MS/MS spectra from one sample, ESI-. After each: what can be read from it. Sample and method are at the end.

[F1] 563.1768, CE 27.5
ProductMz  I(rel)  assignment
563.177  100  C27H31O13- precursor
59.014  97  C2H3O2-
89.024  50  C3H5O3-
71.014  44  C3H3O2-
101.024  31  C4H5O3-
383.113  30  C21H19O7-
119.035  27  C4H7O4-
233.082  26  C13H13O4-
218.058  25  C12H10O4-•
203.035  24  C11H7O4-
113.025  17  C5H5O3-
85.030  12  C4H5O2-
353.066  8
368.089  8
548.153  6
179.056  6  C6H11O6-
58.006  5
95.014  4  C5H3O2-
251.093  4  C13H15O5-
72.993  4
175.040  4
159.045  4
83.014  3
236.069  3
204.042  3
131.035  2
315.051  2
87.009  2
143.035  2
401.124  2
161.046  2
384.116  2
219.064  2
221.045  2
533.129  2
325.072  2
Annotation: Ion C27H31O13-, likely [M-H]- of C27H32O13; structure open. Confidence 0.99.

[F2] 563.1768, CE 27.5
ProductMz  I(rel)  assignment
563.177  100  C27H31O13- precursor
59.014  84  C2H3O2-
71.014  47  C3H3O2-
89.024  45  C3H5O3-
101.024  31  C4H5O3-
383.113  28
218.058  25  C12H10O4-•
233.082  24  C13H13O4-
203.035  23  C11H7O4-
119.035  22  C4H7O4-
113.025  18  C5H5O3-
85.030  15  C4H5O2-
353.066  8  C19H13O7-
368.090  7
519.214  6
548.154  5
175.040  5  C10H7O3-
58.006  4
83.014  4  C4H3O2-
72.993  4  C2HO3-
95.014  4  C5H3O2-
179.056  3  C6H11O6-
236.068  3
251.092  3
57.034  3
125.025  3
143.035  3
219.064  2
61.988  2
87.009  2
401.124  2
533.131  2
73.030  2
129.019  2
221.045  2
55.019  2
Annotation: Ion C27H31O13-, likely [M-H]- of C27H32O13; structure open. Confidence 0.99.

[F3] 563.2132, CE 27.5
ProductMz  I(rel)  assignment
387.166  100  C18H27O9-
59.014  67  C2H3O2-
563.214  66  C28H35O12- precursor
85.030  59  C4H5O2-
175.040  38  C10H7O3-
160.017  32
129.019  22  C5H5O4-
71.014  19  C3H3O2-
134.037  17  C8H6O2-•
161.024  17  C9H5O3-
61.988  15
121.029  13  C7H5O2-
89.024  13  C3H5O3-
101.024  13  C4H5O3-
193.051  12  C10H9O4-
503.322  10
207.103  9  C12H15O3-
173.009  9  C6H5O6-
113.024  9  C5H5O3-
111.009  8  C5H3O3-
147.030  8  C5H7O5-
57.035  8  C3H5O-
132.022  6
133.030  6  C8H5O2-
119.035  6  C4H7O4-
191.020  6  C6H7O7-
235.062  5  C12H11O5-
295.047  5  C13H11O8-
163.113  5  C11H15O-
96.960  5
388.168  5
135.045  5  C8H7O2-
83.014  4  C4H3O2-
251.056  4  C12H11O6-
73.030  4
300.028  4
Annotation: The ion is C28H35O12-. Class: Fatty Acyls. Confidence 1.00.

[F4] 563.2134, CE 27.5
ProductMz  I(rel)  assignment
59.014  100  C2H3O2-
71.014  43  C3H3O2-
101.024  42  C4H5O3-
73.029  38  C3H5O2-
341.139  37
191.056  26  C7H11O6-
113.024  22  C5H5O3-
89.024  20  C3H5O3-
85.029  15  C4H5O2-
503.192  13  C26H31O10-
299.020  13
400.116  13
161.046  12  C6H9O5-
119.035  11  C4H7O4-
83.014  11  C4H3O2-
314.043  10  C16H10O7-•
519.113  10
311.129  9  C19H19O4-
173.045  8  C7H9O5-
315.050  8
205.087  8  C12H13O3-
189.055  7  C11H9O3-
190.063  7
87.009  6  C3H3O3-
149.045  6  C5H9O5-
160.053  6
371.151  6  C21H23O6-
93.035  5  C6H5O-
401.122  5
271.025  5
296.105  5
383.113  5  C21H19O7-
125.025  5  C6H5O3-
131.035  4  C5H7O4-
172.053  4
218.058  4
Annotation: The ion is C28H35O12-. Confidence 0.99.

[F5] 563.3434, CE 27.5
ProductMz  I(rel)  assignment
59.014  100  C2H3O2-
503.322  75  C26H47O9-
71.014  32  C3H3O2-
191.056  25  C7H11O6-
521.333  21  C26H49O10-
85.030  20  C4H5O2-
113.024  19  C5H5O3-
101.024  18  C4H5O3-
161.046  14  C6H9O5-
89.024  10  C3H5O3-
173.045  9  C7H9O5-
73.029  8  C3H5O2-
61.988  7
359.280  7  C20H39O5-
504.326  7
93.035  7  C6H5O-
57.034  6  C3H5O-
433.280  5
177.019  5  C9H5O4-
401.124  5
87.009  5  C3H3O3-
371.150  5
83.014  4  C4H3O2-
99.009  4  C4H3O3-
143.035  4
95.014  4
119.035  4
271.228  3
97.066  3
341.270  3
563.347  3  C28H51O11- precursor
143.108  2
159.030  2
125.024  2
327.159  2
353.139  2
Annotation: The ion is C28H51O11-. Confidence 0.98.

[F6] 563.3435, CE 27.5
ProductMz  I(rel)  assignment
59.014  100  C2H3O2-
503.322  73  C26H47O9-
71.014  31  C3H3O2-
191.056  29  C7H11O6-
85.029  20  C4H5O2-
521.332  19
113.024  19  C5H5O3-
101.024  17  C4H5O3-
161.045  12  C6H9O5-
61.988  10
173.045  10  C7H9O5-
93.035  9  C6H5O-
89.024  9  C3H5O3-
73.029  8  C3H5O2-
359.280  7
177.019  7  C9H5O4-
504.325  7
57.034  6  C3H5O-
371.150  5
433.280  5
401.124  5
87.009  5  C3H3O3-
83.014  4  C4H3O2-
95.014  4
119.035  4
563.346  4  C28H51O11- precursor
99.009  3
143.035  3
97.066  3
125.024  3
143.108  2
271.228  2
327.158  2
341.269  2
311.259  2
353.140  2
Annotation: The ion is C28H51O11-. Confidence 0.98.

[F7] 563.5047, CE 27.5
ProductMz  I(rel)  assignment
281.249  100  C18H33O2-
61.988  8
282.252  6
255.233  2
78.959  2
67.101  2
Annotation: The ion is C36H67O4-. Class: Fatty Acyls. Confidence 0.99.

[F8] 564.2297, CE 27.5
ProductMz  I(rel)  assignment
61.988  100
59.014  69  C2H3O2-
101.024  22  C4H5O3-
71.014  16  C3H3O2-
85.029  15  C4H5O2-
89.024  15  C3H5O3-
73.029  14  C3H5O2-
113.024  10  C5H5O3-
161.046  9  C6H9O5-
119.035  8  C4H7O4-
179.056  7  C6H11O6-
83.014  6  C4H3O2-
193.051  5  C10H9O4-
149.046  5  C5H9O5-
521.167  5
134.038  4
360.080  4
143.035  4
111.009  3
479.157  3
359.073  3
129.020  2
131.035  2
344.051  2
397.223  2
301.032  2
96.960  2
87.009  2
504.328  2
137.025  2
300.028  2
57.034  1
125.024  1
151.040  1
167.035  1
258.090  1
Annotation: Precursor ion composition C24H38NO14-; no structure assigned.

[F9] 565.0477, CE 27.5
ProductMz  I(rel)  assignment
78.959  100  O3P-
323.028  62  C13H9NO9-•
96.970  37  H2O4P-
565.043  28  C15H23N2O17P2- precursor
158.925  16
241.012  10
96.960  8
111.020  8  C4H3N2O2-
211.001  5
272.957  5
384.986  4  C9H11N2O11P2-
138.980  3  C2H4O5P-
150.980  3  C3H4O5P-
320.978  2
59.014  2
402.995  2  C9H13N2O12P2-
280.022  2
87.009  2
120.970  2  C2H2O4P-
85.030  2
192.990  2  C5H6O6P-
324.031  1
71.014  1
174.980  1  C5H4O5P-
176.936  1
62.964  1
72.993  1
305.017  1  C2H15N2O11P2-
Annotation: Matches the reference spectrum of Uridine diphosphate glucose. Formula C15H24N2O17P2, ion [M-H]-, structure c1cc(=O)[nH]c(=O)n1C1OC(COP(=O)(O)OP(=O)(O)OC2OC(CO)C(O)C(O)C2O)C(O)C1O. Isomers are not excluded. Compound class: Pyrimidine nucleotides. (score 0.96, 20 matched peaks).

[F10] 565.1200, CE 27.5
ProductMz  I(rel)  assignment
85.030  100  C4H5O2-
129.019  43  C5H5O4-
167.035  19  C8H7O4-
57.034  17  C3H5O-
173.009  14  C6H5O6-
111.009  13  C5H3O3-
197.046  12  C9H9O5-
147.030  10  C5H7O5-
191.020  8  C6H7O7-
121.030  8  C7H5O2-
153.056  5  C8H9O3-
193.050  5  C10H9O4-
123.045  5  C7H7O2-
134.037  5
83.014  5  C4H3O2-
223.060  5
149.024  4
175.040  4
341.051  3
55.019  3
91.019  3
371.062  3
71.014  2
160.016  2
164.048  2
205.051  2
327.073  2
59.014  2
389.073  2
359.063  2
190.027  2
323.077  2
84.022  1
101.025  1
265.073  1
86.033  1
Annotation: Ion C25H25O15-, likely [M-H]- of C25H26O15; structure open. Class: Organooxygen compounds. Confidence 0.97.
Structure candidates for C25H26O15 [M-H]-, most likely first: 0.09 COc1cc(C=CC(=O)OC(C(=O)O)C(O)C(O)C(OC(=O)c2cc(OC)c(O)c(OC)c2)C(=O)O)ccc1O (in silico); 0.04 COc1cc(C=CC(=O)OC(C(O)C(=O)O)C(O)C(OC(=O)c2cc(OC)c(O)c(OC)c2)C(=O)O)ccc1O (in silico); 0.03 COc1cc(C=CC(=O)OC(C(OC(=O)c2cc(OC)c(O)c(OC)c2)C(=O)O)C(O)C(O)C(=O)O)ccc1O (in silico); 0.84 something else

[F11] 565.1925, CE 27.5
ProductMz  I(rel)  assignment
565.192  100  C27H33O13- precursor
152.012  62  C7H4O4-•
108.022  55  C6H4O2-•
59.014  38  C2H3O2-
109.030  31  C6H5O2-
153.019  24  C7H5O4-
315.072  21  C13H15O9-
505.338  16
71.014  13  C3H3O2-
85.029  8  C4H5O2-
101.024  8  C4H5O3-
61.988  7
113.025  7  C5H5O3-
523.350  6
89.024  5  C3H5O3-
93.034  5  C6H5O-
361.294  5
521.204  5  C26H33O11-
73.029  5  C3H5O2-
191.056  5  C7H11O6-
96.960  5
95.014  4  C5H3O2-
505.175  4
503.192  3  C26H31O10-
57.035  3  C3H5O-
116.929  3
87.009  2
161.045  2
461.310  2
119.035  2
121.029  2
205.123  2
151.040  2
161.097  2
83.014  2
187.113  2
Annotation: Tentative composition C27H33O13-. Confidence 0.87.

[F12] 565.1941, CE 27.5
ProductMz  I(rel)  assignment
403.140  100  C21H23O8-
388.116  97  C20H20O8-•
153.019  61  C7H5O4-
565.190  35  C27H33O13- precursor
125.025  22  C6H5O3-
59.014  22  C2H3O2-
85.030  22  C4H5O2-
139.004  20
194.022  18  C9H6O5-•
367.118  15
358.105  13
123.009  12
152.011  12  C7H4O4-•
61.988  11
71.014  11  C3H3O2-
111.009  10  C5H3O3-
89.025  9  C3H5O3-
135.045  8  C8H7O2-
203.034  8
179.035  8  C9H7O4-
193.014  8  C9H5O5-
137.025  8  C7H5O3-
204.043  7
123.045  7  C7H7O2-
140.012  7
373.128  7
101.025  7  C4H5O3-
129.019  7  C5H5O4-
404.143  7
161.024  7  C9H5O3-
167.035  7  C8H7O4-
389.119  7
166.027  6
387.107  6
281.067  5  C13H13O7-
219.066  5
Annotation: The ion is C27H33O13-. Class: Lignan glycosides. Confidence 0.97.

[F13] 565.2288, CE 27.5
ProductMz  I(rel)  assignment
59.014  100  C2H3O2-
273.186  65  C18H25O2-
521.238  56
435.238  50  C24H35O7-
477.250  40  C26H37O8-
417.229  22  C24H33O6-
565.222  20
71.014  20  C3H3O2-
85.030  17  C4H5O2-
61.988  12
209.082  12  C11H13O4-
164.048  10  C9H8O3-•
132.058  10  C9H8O-•
101.025  10  C4H5O3-
73.030  8  C3H5O2-
479.222  7
113.025  6  C5H5O3-
153.056  6  C8H9O3-
96.960  5
138.032  5
194.059  4
89.024  4
274.189  4
129.020  4
149.025  4
522.237  3
179.035  3
111.009  3
116.928  3
478.249  3
83.014  3
109.029  3
505.342  3
95.014  3
161.046  3
193.087  3
Annotation: The ion is C28H37O12-. Confidence 0.91.

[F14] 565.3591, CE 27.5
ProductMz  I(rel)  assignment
505.338  100  C26H49O9-
59.014  93  C2H3O2-
71.014  28  C3H3O2-
523.348  25  C26H51O10-
113.024  19  C5H5O3-
85.029  16  C4H5O2-
361.296  14  C20H41O5-
101.024  12  C4H5O3-
89.024  9  C3H5O3-
506.341  8
61.988  7
73.029  6  C3H5O2-
565.360  5  C28H53O11- precursor
161.046  4  C6H9O5-
95.014  4  C5H3O2-
83.014  4
96.960  3
57.034  3
355.118  3
119.035  3
143.035  3
99.009  2
191.056  2
151.040  2
87.009  2
125.024  2
524.351  2
135.045  2
343.286  1
97.030  1
399.237  1
55.019  1
72.993  1
87.045  1
187.134  1
359.282  1
Annotation: The ion is C28H53O11-. Class: Fatty Acyls. Confidence 0.98.

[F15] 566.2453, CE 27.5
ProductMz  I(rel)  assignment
61.988  100
59.014  57  C2H3O2-
399.239  19  C21H35O7-
459.260  7  C23H39O9-
71.014  5  C3H3O2-
113.025  5  C5H5O3-
417.249  3
85.030  3
101.024  2
89.024  2
161.046  2
73.029  2
400.235  2
506.331  2
191.055  1
Annotation: Tentative composition C24H40NO14-. Confidence 0.51.

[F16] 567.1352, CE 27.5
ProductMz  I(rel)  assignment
237.040  100  C11H9O6-
209.045  96  C10H9O5-
167.035  79  C8H7O4-
279.051  54  C13H11O7-
239.056  45  C11H11O6-
399.093  38  C17H19O11-
207.030  33  C10H7O5-
123.045  29  C7H7O2-
309.061  28  C14H13O8-
447.093  24
125.025  23  C6H5O3-
567.134  20  C25H27O15- precursor
85.030  19  C4H5O2-
329.088  18  C14H17O9-
249.040  18  C12H9O6-
179.035  16  C9H7O4-
165.056  16  C9H9O3-
153.019  15  C7H5O4-
251.056  14  C12H11O6-
83.014  13  C4H3O2-
81.035  13  C5H5O-
151.040  12  C8H7O3-
111.009  11  C5H3O3-
95.050  11  C6H7O-
59.014  11  C2H3O2-
137.061  11  C8H9O2-
135.045  10  C8H7O2-
109.030  9  C6H5O2-
221.046  8  C11H9O5-
195.066  8  C10H11O4-
195.030  7  C9H7O5-
71.014  7  C3H3O2-
137.024  7  C7H5O3-
139.040  6  C7H7O3-
150.032  6
311.077  6
Annotation: Ion C25H27O15-, likely [M-H]- of C25H28O15; structure open. Confidence 0.95.

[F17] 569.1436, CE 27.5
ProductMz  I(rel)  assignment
533.167  100  C26H29O12-
59.014  40  C2H3O2-
203.071  24  C12H11O3-
71.014  19  C3H3O2-
89.025  17  C3H5O3-
188.048  16  C11H8O3-•
101.024  11  C4H5O3-
534.170  9
85.030  8  C4H5O2-
113.024  6  C5H5O3-
119.035  5  C4H7O4-
187.040  5  C11H7O3-
353.103  3
83.014  2
61.988  2
371.114  2
72.993  2
95.014  2
58.006  1
135.045  1
338.080  1
129.019  1
189.055  1
179.056  1
204.075  1
223.061  1
149.024  1
Annotation: Ion C26H30ClO12-, likely [M+Cl]- of C26H30O12; structure open. Confidence 0.94.

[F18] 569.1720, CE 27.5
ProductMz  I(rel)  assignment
59.014  100  C2H3O2-
199.025  49  C8H7O6-
85.030  45  C4H5O2-
127.040  28  C6H7O3-
95.014  25  C5H3O2-
139.004  23
387.093  22  C16H19O11-
71.014  18  C3H3O2-
113.025  16  C5H5O3-
155.035  16  C7H7O4-
109.030  16  C6H5O2-
345.082  15
145.050  13  C6H9O4-
405.103  13
191.056  11  C7H11O6-
111.009  11  C5H3O3-
81.034  11  C5H5O-
93.035  10  C6H5O-
89.025  9  C3H5O3-
99.045  9  C5H7O2-
137.024  8  C7H5O3-
101.024  8  C4H5O3-
465.124  8
72.993  7  C2HO3-
285.061  7  C12H13O8-
103.040  7  C4H7O3-
73.029  6  C3H5O2-
83.050  6  C5H7O-
551.161  6  C22H31O16-
169.051  5  C8H9O4-
307.082  5  C15H15O7-
125.025  4  C6H5O3-
87.009  4  C3H3O3-
57.034  4  C3H5O-
61.988  4
96.960  4
Annotation: Ion C22H33O17-, likely [M-H]- of C22H34O17; structure open. Confidence 0.98.

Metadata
Species named by the depositors: Zanthoxylum armatum
Acquired on: Q Exactive
Project: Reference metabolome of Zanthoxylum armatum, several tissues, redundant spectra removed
